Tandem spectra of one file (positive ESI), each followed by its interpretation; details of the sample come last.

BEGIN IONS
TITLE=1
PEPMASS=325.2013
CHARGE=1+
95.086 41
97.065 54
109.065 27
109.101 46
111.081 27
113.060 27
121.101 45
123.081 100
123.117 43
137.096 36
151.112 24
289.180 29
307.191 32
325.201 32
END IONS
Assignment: Tentative composition C18H29O5+. (p = 0.76). Retention time: 7.9 min.
Assigned peaks: 95.086 C7H11+; 97.065 C6H9O+; 109.065 C7H9O+; 109.101 C8H13+; 111.081 C7H11O+; 113.060 C6H9O2+; 123.117 C9H15+; 151.112 C10H15O+ (loss of C8H14O4); 289.180 C18H25O3+ (loss of 2 H2O); 307.191 C18H27O4+ (loss of H2O); 325.201 C18H29O5+ precursor

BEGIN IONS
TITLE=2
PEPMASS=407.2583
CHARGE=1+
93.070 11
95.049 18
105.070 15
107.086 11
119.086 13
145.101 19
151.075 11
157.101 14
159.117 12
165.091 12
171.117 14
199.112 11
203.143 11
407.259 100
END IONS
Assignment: Tentative composition C27H35O3+. (p = 0.84). Retention time: 7.7 min.
Assigned peaks: 93.070 C7H9+; 95.049 C6H7O+; 105.070 C8H9+; 107.086 C8H11+; 119.086 C9H11+; 145.101 C11H13+; 151.075 C9H11O2+; 157.101 C12H13+; 159.117 C12H15+; 165.091 C10H13O2+; 171.117 C13H15+; 199.112 C14H15O+; 203.143 C14H19O+; 407.259 C27H35O3+ precursor

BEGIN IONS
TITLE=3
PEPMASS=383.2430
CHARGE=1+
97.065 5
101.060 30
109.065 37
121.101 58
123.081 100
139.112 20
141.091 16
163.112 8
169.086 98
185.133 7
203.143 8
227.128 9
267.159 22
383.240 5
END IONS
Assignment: Composition C21H35O6+; not identified further. (p = 0.93). Retention time: 7.7 min.
Assigned peaks: 97.065 C6H9O+; 101.060 C5H9O2+; 109.065 C7H9O+; 139.112 C9H15O+; 141.091 C8H13O2+; 163.112 C11H15O+; 169.086 C9H13O3+; 185.133 C14H17+ (loss of C7H18O6); 203.143 C14H19O+ (loss of C7H16O5); 227.128 C12H19O4+ (loss of C9H16O2); 267.159 C15H23O4+ (loss of C6H12O2); 383.240 C21H35O6+ precursor

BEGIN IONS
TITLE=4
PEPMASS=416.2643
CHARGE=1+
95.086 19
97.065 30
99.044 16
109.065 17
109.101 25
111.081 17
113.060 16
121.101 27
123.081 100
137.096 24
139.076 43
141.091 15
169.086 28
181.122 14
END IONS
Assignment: Likely formula C21H34O7 ([M+NH4]+, ion C21H38NO7+). (p = 0.97). Retention time: 7.7 min.
Assigned peaks: 95.086 C7H11+; 97.065 C6H9O+; 99.044 C5H7O2+; 109.065 C7H9O+; 109.101 C8H13+; 111.081 C7H11O+; 113.060 C6H9O2+; 139.076 C8H11O2+; 141.091 C8H13O2+; 169.086 C9H13O3+; 181.122 C11H17O2+

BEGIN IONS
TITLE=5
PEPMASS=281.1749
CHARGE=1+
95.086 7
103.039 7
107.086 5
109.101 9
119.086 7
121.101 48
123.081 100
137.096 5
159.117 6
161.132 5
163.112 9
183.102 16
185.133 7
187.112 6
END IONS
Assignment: Composition C16H25O4+; not identified further. (p = 1.00). Retention time: 8.0 min.
Assigned peaks: 95.086 C7H11+ (loss of C9H14O4); 103.039 C4H7O3+ (loss of C12H18O); 107.086 C8H11+ (loss of C8H14O4); 109.101 C8H13+ (loss of C8H12O4); 119.086 C9H11+ (loss of C7H14O4); 159.117 C12H15+ (loss of C4H10O4); 161.132 C12H17+ (loss of C4H8O4); 163.112 C11H15O+ (loss of C5H10O3); 183.102 C10H15O3+ (loss of C6H10O); 185.133 C14H17+ (loss of C2H8O4); 187.112 C13H15O+ (loss of C3H10O3)

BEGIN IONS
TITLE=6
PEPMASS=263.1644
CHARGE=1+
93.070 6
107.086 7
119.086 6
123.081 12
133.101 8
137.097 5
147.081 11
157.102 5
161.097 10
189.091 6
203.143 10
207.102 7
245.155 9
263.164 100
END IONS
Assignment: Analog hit: Eremofortin B | C=C(C)C1CC2(C)C(=CC1=O)C1OC1C(O)C2C | [M+H]+ | delta +14.0157 | +CH2. Likely C16H22O3, observed as [M+H]+. The scaffold is a hypothesis. Retention time: 7.9 min.
Assigned peaks: 93.070 C7H9+ (loss of C9H14O3); 107.086 C8H11+ (loss of C8H12O3); 119.086 C9H11+ (loss of C7H12O3); 147.081 C10H11O+ (loss of C6H12O2); 157.102 C12H13+ (loss of C4H10O3); 161.097 C11H13O+ (loss of C5H10O2); 189.091 C12H13O2+ (loss of C4H10O); 203.143 C14H19O+ (loss of C2H4O2); 207.102 C12H15O3+ (loss of C4H8); 245.155 C16H21O2+ (loss of H2O); 263.164 C16H23O3+ precursor

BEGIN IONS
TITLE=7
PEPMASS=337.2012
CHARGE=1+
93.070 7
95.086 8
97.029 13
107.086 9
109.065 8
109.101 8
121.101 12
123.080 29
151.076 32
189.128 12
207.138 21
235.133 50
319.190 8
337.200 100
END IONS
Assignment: Composition C19H29O5+; not identified further. (p = 1.00). Retention time: 7.8 min.
Assigned peaks: 93.070 C7H9+; 95.086 C7H11+; 97.029 C5H5O2+; 107.086 C8H11+; 109.065 C7H9O+; 109.101 C8H13+; 151.076 C9H11O2+ (loss of C10H18O3); 189.128 C13H17O+ (loss of C6H12O4); 207.138 C13H19O2+ (loss of C6H10O3); 235.133 C14H19O3+ (loss of C5H10O2); 319.190 C19H27O4+ (loss of H2O); 337.200 C19H29O5+ precursor

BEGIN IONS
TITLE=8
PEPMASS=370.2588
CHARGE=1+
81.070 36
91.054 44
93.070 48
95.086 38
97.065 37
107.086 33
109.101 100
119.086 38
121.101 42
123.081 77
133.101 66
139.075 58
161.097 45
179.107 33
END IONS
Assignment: Likely formula C20H32O5 ([M+NH4]+, ion C20H36NO5+). (p = 0.96). Retention time: 7.7 min.
Assigned peaks: 81.070 C6H9+; 91.054 C7H7+; 93.070 C7H9+; 95.086 C7H11+; 97.065 C6H9O+; 107.086 C8H11+; 109.101 C8H13+; 119.086 C9H11+; 139.075 C8H11O2+; 161.097 C11H13O+; 179.107 C11H15O2+ (loss of C9H21NO3)
Possible structures for C20H32O5 [M+NH4]+ (probability): CCCCCC=CC=CC1CC(C(O)CC=CCCCC(=O)O)OO1: 0.08; not listed: 0.92

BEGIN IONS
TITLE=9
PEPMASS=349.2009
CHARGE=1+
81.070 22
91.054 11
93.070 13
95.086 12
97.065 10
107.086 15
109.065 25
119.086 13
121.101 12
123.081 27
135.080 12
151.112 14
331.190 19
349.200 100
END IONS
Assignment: Likely formula C20H28O5 ([M+H]+, ion C20H29O5+). (p = 0.82). Retention time: 7.8 min.
Assigned peaks: 81.070 C6H9+; 91.054 C7H7+; 93.070 C7H9+; 95.086 C7H11+; 97.065 C6H9O+; 107.086 C8H11+; 109.065 C7H9O+; 119.086 C9H11+; 135.080 C9H11O+; 151.112 C10H15O+ (loss of C10H14O4); 331.190 C20H27O4+ (loss of H2O); 349.200 C20H29O5+ precursor

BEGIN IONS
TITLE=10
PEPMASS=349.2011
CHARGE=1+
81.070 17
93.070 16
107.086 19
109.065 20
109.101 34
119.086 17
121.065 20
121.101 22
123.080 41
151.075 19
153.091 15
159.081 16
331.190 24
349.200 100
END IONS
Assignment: Composition C20H29O5+; not identified further. (p = 0.98). Retention time: 7.6 min.
Assigned peaks: 81.070 C6H9+; 93.070 C7H9+; 107.086 C8H11+; 109.065 C7H9O+; 109.101 C8H13+; 119.086 C9H11+; 121.065 C8H9O+; 151.075 C9H11O2+ (loss of C11H18O3); 153.091 C9H13O2+ (loss of C11H16O3); 159.081 C11H11O+ (loss of C9H18O4); 331.190 C20H27O4+ (loss of H2O); 349.200 C20H29O5+ precursor

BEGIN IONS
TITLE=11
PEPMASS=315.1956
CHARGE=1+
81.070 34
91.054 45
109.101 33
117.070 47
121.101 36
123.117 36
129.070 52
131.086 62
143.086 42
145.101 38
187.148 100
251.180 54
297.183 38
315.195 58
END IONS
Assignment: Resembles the [M+H-H2O]+ spectrum of Gitoxigenin (CC12CCC(O)CC1CCC1C2CCC2(C)C(C3=CC(=O)OC3)C(O)CC12O, m/z 373.2373); the precursor differs by -C3H6O. Ion formula C20H27O3+. The link is tentative. Retention time: 7.9 min.
Assigned peaks: 81.070 C6H9+; 91.054 C7H7+; 109.101 C8H13+; 117.070 C9H9+ (loss of C11H18O3); 129.070 C10H9+ (loss of C10H18O3); 131.086 C10H11+ (loss of C10H16O3); 143.086 C11H11+ (loss of C9H16O3); 145.101 C11H13+ (loss of C9H14O3); 251.180 C19H23+ (loss of CH2O2 + H2O); 315.195 C20H27O3+ precursor

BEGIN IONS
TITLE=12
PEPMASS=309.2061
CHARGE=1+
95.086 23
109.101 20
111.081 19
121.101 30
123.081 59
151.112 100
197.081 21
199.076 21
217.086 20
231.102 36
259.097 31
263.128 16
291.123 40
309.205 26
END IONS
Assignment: Composition C18H29O4+; not identified further. (p = 0.99). Retention time: 7.7 min.
Assigned peaks: 95.086 C7H11+; 109.101 C8H13+; 111.081 C7H11O+ (loss of C11H18O3); 151.112 C10H15O+ (loss of C8H14O3); 197.081 C10H13O4+ (loss of C8H16); 309.205 C18H29O4+ precursor

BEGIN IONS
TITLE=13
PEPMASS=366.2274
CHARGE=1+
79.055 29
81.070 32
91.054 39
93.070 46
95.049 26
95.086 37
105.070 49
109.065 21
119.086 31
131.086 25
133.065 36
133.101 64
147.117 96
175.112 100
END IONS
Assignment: Likely formula C20H28O5 ([M+NH4]+, ion C20H32NO5+). (p = 0.99). Retention time: 7.9 min.
Assigned peaks: 79.055 C6H7+; 81.070 C6H9+; 91.054 C7H7+; 93.070 C7H9+; 95.049 C6H7O+; 95.086 C7H11+; 105.070 C8H9+; 109.065 C7H9O+; 119.086 C9H11+; 131.086 C10H11+; 133.065 C9H9O+; 147.117 C11H15+; 175.112 C12H15O+ (loss of C8H17NO4)

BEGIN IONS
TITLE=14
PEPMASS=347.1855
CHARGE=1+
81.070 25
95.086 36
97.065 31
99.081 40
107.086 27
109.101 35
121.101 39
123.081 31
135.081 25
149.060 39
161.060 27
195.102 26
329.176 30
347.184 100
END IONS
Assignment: Composition C20H27O5+; not identified further. (p = 0.99). Retention time: 7.9 min.
Assigned peaks: 81.070 C6H9+; 95.086 C7H11+; 97.065 C6H9O+; 99.081 C6H11O+; 107.086 C8H11+; 109.101 C8H13+; 135.081 C9H11O+; 149.060 C9H9O2+ (loss of C11H18O3); 161.060 C10H9O2+ (loss of C10H18O3); 195.102 C11H15O3+ (loss of C9H12O2); 329.176 C20H25O4+ (loss of H2O); 347.184 C20H27O5+ precursor

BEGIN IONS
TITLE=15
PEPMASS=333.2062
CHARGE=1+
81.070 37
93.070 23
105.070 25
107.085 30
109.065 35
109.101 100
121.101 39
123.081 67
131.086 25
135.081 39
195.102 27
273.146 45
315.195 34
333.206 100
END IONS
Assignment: Composition C20H29O4+; not identified further. (p = 1.00). Retention time: 7.8 min.
Assigned peaks: 81.070 C6H9+; 93.070 C7H9+; 105.070 C8H9+; 107.085 C8H11+; 109.065 C7H9O+; 109.101 C8H13+; 131.086 C10H11+; 135.081 C9H11O+ (loss of C11H18O3); 195.102 C11H15O3+ (loss of C9H14O); 315.195 C20H27O3+ (loss of H2O); 333.206 C20H29O4+ precursor

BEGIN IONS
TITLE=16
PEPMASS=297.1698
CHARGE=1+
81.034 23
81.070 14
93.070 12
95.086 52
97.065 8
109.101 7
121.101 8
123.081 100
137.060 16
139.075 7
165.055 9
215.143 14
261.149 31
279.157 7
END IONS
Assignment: Likely formula C16H24O5 ([M+H]+, ion C16H25O5+). (p = 0.83). Retention time: 7.6 min.
Assigned peaks: 81.034 C5H5O+; 81.070 C6H9+; 93.070 C7H9+; 95.086 C7H11+; 97.065 C6H9O+; 109.101 C8H13+ (loss of C8H12O5); 137.060 C8H9O2+ (loss of C8H16O3); 139.075 C8H11O2+ (loss of C8H14O3); 165.055 C9H9O3+ (loss of C7H16O2); 215.143 C15H19O+ (loss of CH6O4); 261.149 C16H21O3+ (loss of 2 H2O)

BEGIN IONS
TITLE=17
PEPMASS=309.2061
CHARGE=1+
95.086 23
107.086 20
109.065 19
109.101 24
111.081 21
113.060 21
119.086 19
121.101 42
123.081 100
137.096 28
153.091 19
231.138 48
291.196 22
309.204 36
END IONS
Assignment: Composition C18H29O4+; not identified further. (p = 0.98). Retention time: 7.8 min.
Assigned peaks: 95.086 C7H11+; 107.086 C8H11+; 109.065 C7H9O+; 109.101 C8H13+; 111.081 C7H11O+ (loss of C11H18O3); 113.060 C6H9O2+ (loss of C12H20O2); 119.086 C9H11+ (loss of C9H18O4); 153.091 C9H13O2+ (loss of C9H16O2); 231.138 C15H19O2+ (loss of C3H10O2); 291.196 C18H27O3+ (loss of H2O); 309.204 C18H29O4+ precursor

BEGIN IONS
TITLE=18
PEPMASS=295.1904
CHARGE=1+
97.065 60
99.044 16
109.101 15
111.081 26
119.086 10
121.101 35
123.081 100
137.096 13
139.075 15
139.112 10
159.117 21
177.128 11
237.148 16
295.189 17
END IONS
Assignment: Composition C17H27O4+; not identified further. (p = 0.99). Retention time: 7.8 min.
Assigned peaks: 97.065 C6H9O+ (loss of C11H18O3); 99.044 C5H7O2+ (loss of C12H20O2); 109.101 C8H13+ (loss of C9H14O4); 111.081 C7H11O+ (loss of C10H16O3); 119.086 C9H11+ (loss of C8H16O4); 139.075 C8H11O2+ (loss of C9H16O2); 139.112 C9H15O+ (loss of C8H12O3); 159.117 C12H15+ (loss of C5H12O4); 177.128 C12H17O+ (loss of C5H10O3); 295.189 C17H27O4+ precursor

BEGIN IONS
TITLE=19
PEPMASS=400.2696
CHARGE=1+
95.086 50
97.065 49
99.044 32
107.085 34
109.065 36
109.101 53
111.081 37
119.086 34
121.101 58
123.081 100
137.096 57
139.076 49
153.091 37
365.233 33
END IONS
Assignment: Composition C21H38NO6+; not identified further. (p = 1.00). Retention time: 7.9 min.
Assigned peaks: 95.086 C7H11+; 97.065 C6H9O+; 99.044 C5H7O2+; 107.085 C8H11+; 109.065 C7H9O+; 109.101 C8H13+; 111.081 C7H11O+; 119.086 C9H11+; 139.076 C8H11O2+; 153.091 C9H13O2+; 365.233 C21H33O5+ (loss of H2O + NH3)

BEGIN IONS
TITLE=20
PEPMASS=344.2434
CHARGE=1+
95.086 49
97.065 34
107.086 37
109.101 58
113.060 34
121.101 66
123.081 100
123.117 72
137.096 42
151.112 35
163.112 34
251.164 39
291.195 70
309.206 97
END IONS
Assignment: Composition C18H34NO5+; not identified further. (p = 1.00). Retention time: 8.0 min.
Assigned peaks: 95.086 C7H11+; 97.065 C6H9O+; 107.086 C8H11+; 109.101 C8H13+; 113.060 C6H9O2+; 123.117 C9H15+; 151.112 C10H15O+ (loss of C8H19NO4); 163.112 C11H15O+ (loss of C7H19NO4); 251.164 C15H23O3+ (loss of C3H11NO2); 291.195 C18H27O3+ (loss of 2 H2O + NH3); 309.206 C18H29O4+ (loss of H2O + NH3)

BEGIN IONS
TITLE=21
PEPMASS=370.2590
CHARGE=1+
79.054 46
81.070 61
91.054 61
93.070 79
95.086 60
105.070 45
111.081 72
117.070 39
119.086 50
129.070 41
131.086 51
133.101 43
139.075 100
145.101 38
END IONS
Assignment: Likely formula C20H32O5 ([M+NH4]+, ion C20H36NO5+). (p = 0.97). Retention time: 8.0 min.
Assigned peaks: 79.054 C6H7+; 81.070 C6H9+; 91.054 C7H7+; 93.070 C7H9+; 95.086 C7H11+; 105.070 C8H9+; 111.081 C7H11O+; 117.070 C9H9+; 119.086 C9H11+; 129.070 C10H9+; 131.086 C10H11+; 139.075 C8H11O2+; 145.101 C11H13+
Possible structures for C20H32O5 [M+NH4]+ (probability): CCCCCC=CC=CC1CC(C(O)CC=CCCCC(=O)O)OO1: 0.08; not listed: 0.92

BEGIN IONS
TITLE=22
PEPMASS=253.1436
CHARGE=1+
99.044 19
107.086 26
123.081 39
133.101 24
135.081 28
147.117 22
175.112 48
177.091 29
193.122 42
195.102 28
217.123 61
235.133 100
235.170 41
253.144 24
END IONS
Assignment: Composition C14H21O4+; not identified further. (p = 1.00). Retention time: 7.7 min.
Assigned peaks: 99.044 C5H7O2+ (loss of C9H14O2); 107.086 C8H11+ (loss of C6H10O4); 135.081 C9H11O+ (loss of C5H10O3); 147.117 C11H15+ (loss of C3H6O4); 175.112 C12H15O+ (loss of C2H6O3); 177.091 C11H13O2+ (loss of C3H8O2); 193.122 C12H17O2+ (loss of C2H4O2); 195.102 C11H15O3+ (loss of C3H6O); 217.123 C14H17O2+ (loss of 2 H2O); 235.133 C14H19O3+ (loss of H2O); 253.144 C14H21O4+ precursor

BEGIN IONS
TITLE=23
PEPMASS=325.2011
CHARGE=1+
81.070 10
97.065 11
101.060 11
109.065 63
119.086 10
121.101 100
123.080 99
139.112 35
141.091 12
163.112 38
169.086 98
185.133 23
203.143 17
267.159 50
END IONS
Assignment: Composition C18H29O5+; not identified further. (p = 0.99). Retention time: 7.6 min.
Assigned peaks: 81.070 C6H9+; 97.065 C6H9O+; 101.060 C5H9O2+; 109.065 C7H9O+; 119.086 C9H11+; 139.112 C9H15O+ (loss of C9H14O4); 141.091 C8H13O2+ (loss of C10H16O3); 163.112 C11H15O+ (loss of C7H14O4); 169.086 C9H13O3+ (loss of C9H16O2); 203.143 C14H19O+ (loss of C4H10O4); 267.159 C15H23O4+ (loss of C3H6O)

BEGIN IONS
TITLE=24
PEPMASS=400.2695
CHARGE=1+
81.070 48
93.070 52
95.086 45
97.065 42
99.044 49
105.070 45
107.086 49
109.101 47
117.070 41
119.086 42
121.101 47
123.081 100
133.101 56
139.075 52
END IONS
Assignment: Composition C21H38NO6+; not identified further. (p = 0.98). Retention time: 7.8 min.
Assigned peaks: 81.070 C6H9+; 93.070 C7H9+; 95.086 C7H11+; 97.065 C6H9O+; 99.044 C5H7O2+; 105.070 C8H9+; 107.086 C8H11+; 109.101 C8H13+; 117.070 C9H9+; 119.086 C9H11+; 139.075 C8H11O2+

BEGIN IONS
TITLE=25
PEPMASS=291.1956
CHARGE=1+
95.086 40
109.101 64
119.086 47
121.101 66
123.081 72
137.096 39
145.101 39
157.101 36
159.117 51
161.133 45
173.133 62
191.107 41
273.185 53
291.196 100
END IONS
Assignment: Composition C18H27O3+; not identified further. (p = 1.00) Co-elutes with scan 20, which gives this ion as a fragment: possibly formed in the source. Retention time: 7.9 min.
Assigned peaks: 95.086 C7H11+ (loss of C11H16O3); 109.101 C8H13+ (loss of C10H14O3); 119.086 C9H11+ (loss of C9H16O3); 145.101 C11H13+ (loss of C7H14O3); 157.101 C12H13+ (loss of C6H14O3); 159.117 C12H15+ (loss of C6H12O3); 161.133 C12H17+ (loss of C6H10O3); 173.133 C13H17+ (loss of C5H10O3); 191.107 C12H15O2+ (loss of C6H12O); 273.185 C18H25O2+ (loss of H2O); 291.196 C18H27O3+ precursor

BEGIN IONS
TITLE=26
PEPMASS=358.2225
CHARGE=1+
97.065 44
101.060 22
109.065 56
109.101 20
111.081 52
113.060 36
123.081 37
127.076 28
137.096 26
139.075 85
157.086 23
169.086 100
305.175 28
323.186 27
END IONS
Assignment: Composition C18H32NO6+; not identified further. (p = 1.00). Retention time: 7.8 min.
Assigned peaks: 97.065 C6H9O+; 101.060 C5H9O2+; 109.065 C7H9O+; 109.101 C8H13+; 111.081 C7H11O+; 113.060 C6H9O2+; 127.076 C7H11O2+; 139.075 C8H11O2+; 157.086 C8H13O3+; 169.086 C9H13O3+ (loss of C9H19NO3); 305.175 C18H25O4+ (loss of 2 H2O + NH3); 323.186 C18H27O5+ (loss of H2O + NH3)

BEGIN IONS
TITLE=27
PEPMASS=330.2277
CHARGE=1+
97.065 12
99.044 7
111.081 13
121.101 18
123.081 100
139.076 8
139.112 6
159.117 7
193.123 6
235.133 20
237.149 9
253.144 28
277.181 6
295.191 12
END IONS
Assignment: Likely formula C17H28O5 ([M+NH4]+, ion C17H32NO5+). (p = 0.99). Retention time: 7.8 min.
Assigned peaks: 97.065 C6H9O+; 99.044 C5H7O2+; 111.081 C7H11O+; 139.076 C8H11O2+ (loss of C9H21NO3); 139.112 C9H15O+ (loss of C8H17NO4); 159.117 C12H15+ (loss of C5H17NO5); 235.133 C14H19O3+ (loss of C3H13NO2); 237.149 C14H21O3+ (loss of C3H11NO2); 253.144 C14H21O4+ (loss of C3H11NO); 277.181 C17H25O3+ (loss of 2 H2O + NH3); 295.191 C17H27O4+ (loss of H2O + NH3)

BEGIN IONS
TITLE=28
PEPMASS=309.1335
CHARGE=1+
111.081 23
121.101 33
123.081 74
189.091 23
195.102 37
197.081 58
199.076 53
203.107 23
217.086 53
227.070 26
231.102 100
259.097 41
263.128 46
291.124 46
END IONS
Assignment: Likely formula C16H20O6 ([M+H]+, ion C16H21O6+). (p = 0.80). Retention time: 7.6 min.
Assigned peaks: 111.081 C7H11O+ (loss of C9H10O5); 189.091 C12H13O2+ (loss of C4H8O4); 195.102 C11H15O3+ (loss of C5H6O3); 197.081 C10H13O4+ (loss of C6H8O2); 199.076 C13H11O2+ (loss of C3H10O4); 203.107 C13H15O2+ (loss of C3H6O4); 217.086 C13H13O3+ (loss of C3H8O3); 227.070 C14H11O3+ (loss of C2H10O3); 231.102 C14H15O3+ (loss of C2H6O3); 259.097 C15H15O4+ (loss of CH6O2); 263.128 C15H19O4+ (loss of CH2O2); 291.124 C16H19O5+ (loss of H2O)
Possible structures for C16H20O6 [M+H]+ (probability): COC1=C(OC)C(=O)C(CC=C(C)CCC(=O)O)=C(C)C1=O: 0.10; COC1=C(OC)C(=O)C(CCC2(C)CCC(=O)O2)=C(C)C1=O: 0.07; COCC12C(=O)C(OC)=CC(=O)C1CC=C(C)C2CC(=O)O: 0.05; not listed: 0.78

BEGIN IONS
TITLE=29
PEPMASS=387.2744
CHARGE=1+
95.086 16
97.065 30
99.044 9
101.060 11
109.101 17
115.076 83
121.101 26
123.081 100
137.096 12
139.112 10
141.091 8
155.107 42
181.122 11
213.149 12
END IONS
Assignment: Composition C21H39O6+; not identified further. (p = 0.95). Retention time: 7.7 min.
Assigned peaks: 95.086 C7H11+; 97.065 C6H9O+; 99.044 C5H7O2+; 101.060 C5H9O2+; 109.101 C8H13+; 115.076 C6H11O2+; 139.112 C9H15O+; 141.091 C8H13O2+; 155.107 C9H15O2+; 181.122 C11H17O2+; 213.149 C12H21O3+ (loss of C9H18O3)

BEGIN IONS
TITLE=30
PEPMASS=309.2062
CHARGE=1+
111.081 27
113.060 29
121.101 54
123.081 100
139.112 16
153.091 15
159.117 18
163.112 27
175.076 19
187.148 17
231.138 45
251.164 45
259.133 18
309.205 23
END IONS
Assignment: Composition C18H29O4+; not identified further. (p = 0.98). Retention time: 7.9 min.
Assigned peaks: 111.081 C7H11O+ (loss of C11H18O3); 113.060 C6H9O2+ (loss of C12H20O2); 139.112 C9H15O+ (loss of C9H14O3); 153.091 C9H13O2+ (loss of C9H16O2); 159.117 C12H15+ (loss of C6H14O4); 163.112 C11H15O+ (loss of C7H14O3); 187.148 C14H19+ (loss of C4H10O4); 231.138 C15H19O2+ (loss of C3H10O2); 251.164 C15H23O3+ (loss of C3H6O); 309.205 C18H29O4+ precursor

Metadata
Source: Pseudo-nitzschia cuspidata
MS platform: Q Exactive
Method: Q Exactive
Treatment: jasmonic acid
Data set: 220420 PcuspJA EnvMetabOrbi
